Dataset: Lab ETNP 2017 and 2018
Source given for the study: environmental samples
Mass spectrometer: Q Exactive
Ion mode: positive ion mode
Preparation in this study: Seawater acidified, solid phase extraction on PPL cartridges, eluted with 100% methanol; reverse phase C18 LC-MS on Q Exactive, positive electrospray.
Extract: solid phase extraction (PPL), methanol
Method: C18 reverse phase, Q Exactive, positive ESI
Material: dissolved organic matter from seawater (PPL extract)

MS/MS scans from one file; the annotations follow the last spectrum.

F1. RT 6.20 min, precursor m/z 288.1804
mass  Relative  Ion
93.0699  148  C7H9+
95.0491  295  C6H7O+
95.0855  126  C7H11+
96.0807  305  C6H10N+
97.0648  424  C6H9O+
99.0440  667  C5H7O2+
101.0597  173  C5H9O2+
107.0854  331  C8H11+
109.0648  147  C7H9O+
109.1011  139  C8H13+
111.0439  240  C6H7O2+
111.0804  426  C7H11O+
113.0596  268  C6H9O2+
114.0913  999  C6H12NO+
115.0753  162  C6H11O2+
123.0804  266
125.0960  116  C8H13O+
129.0909  247  C7H13O2+
135.0804  142  C9H11O+
137.0960  205
146.1173  115  C7H16NO2+
157.0860  194  C8H13O3+
175.1117  135  C12H15O+
193.1223  141  C12H17O2+
195.1377  144  C12H19O2+
206.1173  284  C12H16NO2+
207.1378  246  C13H19O2+
224.1282  383  C12H18NO3+
225.1485  220  C13H21O3+
228.1597  196  C12H22NO3+
235.1331  214  C14H19O3+
235.1691  263
253.1435  273  C14H21O4+
253.1799  160
256.1543  370  C13H22NO4+
271.1539  137  C14H23O5+
F2. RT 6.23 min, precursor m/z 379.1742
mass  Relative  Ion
95.0855  65  C7H11+
97.0648  65  C6H9O+
107.0852  66  C8H11+
109.0646  69  C7H9O+
123.0804  100
157.1014  62  C12H13+
171.1171  97  C13H15+
173.0958  63  C12H13O+
185.1322  66  C14H17+
187.1113  63  C13H15O+
199.1120  66  C14H15O+
213.1273  63  C15H17O+
227.1077  76
227.1428  66  C16H19O+
229.1223  71  C15H17O2+
241.1227  86  C16H17O2+
255.1378  106  C17H19O2+
259.1329  67  C16H19O3+
269.1534  96  C18H21O2+
273.1123  65  C16H17O4+
273.1485  102  C17H21O3+
283.1332  85  C18H19O3+
287.1641  90  C18H23O3+
291.1209  68
291.1572  98
297.1485  129  C19H21O3+
301.1436  109  C18H21O4+
315.1224  60  C18H19O5+
315.1587  223  C19H23O4+
319.1538  81  C18H23O5+
333.1322  70  C18H21O6+
333.1693  159  C19H25O5+
343.1540  132  C20H23O5+
361.1263  80
361.1644  255  C20H25O6+
379.1731  999  precursor
F3. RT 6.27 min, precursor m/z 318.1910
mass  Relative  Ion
79.0544  30
81.0699  24
83.0492  22
85.0284  23
95.0855  190  C7H11+
97.0648  999  C6H9O+
99.0440  983  C5H7O2+
99.0803  38
101.0596  521  C5H9O2+
109.0647  98  C7H9O+
109.1011  102  C8H13+
111.0440  52  C6H7O2+
111.0804  34
113.0596  39
113.0960  68  C7H13O+
115.0753  543  C6H11O2+
119.0855  35
121.1011  22
123.0803  217
125.0596  84  C7H9O2+
127.0753  33
137.0960  163
141.0908  29
143.0702  50  C7H11O3+
145.0494  26
147.0803  44  C10H11O+
155.1066  78  C9H15O2+
157.0859  307  C8H13O3+
165.0910  78  C10H13O2+
169.0857  47  C9H13O3+
179.1064  44
183.1015  43  C10H15O3+
203.0911  21
207.1014  39
301.1645  69  C15H25O6+
318.1914  73  precursor

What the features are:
F1 (288.1804): Ion formula C14H26NO5+; adduct and structure open.
F2 (379.1742): Likely formula C20H26O7 ([M+H]+, ion C20H27O7+).
F3 (318.1910): Ion formula C15H28NO6+; adduct and structure open.
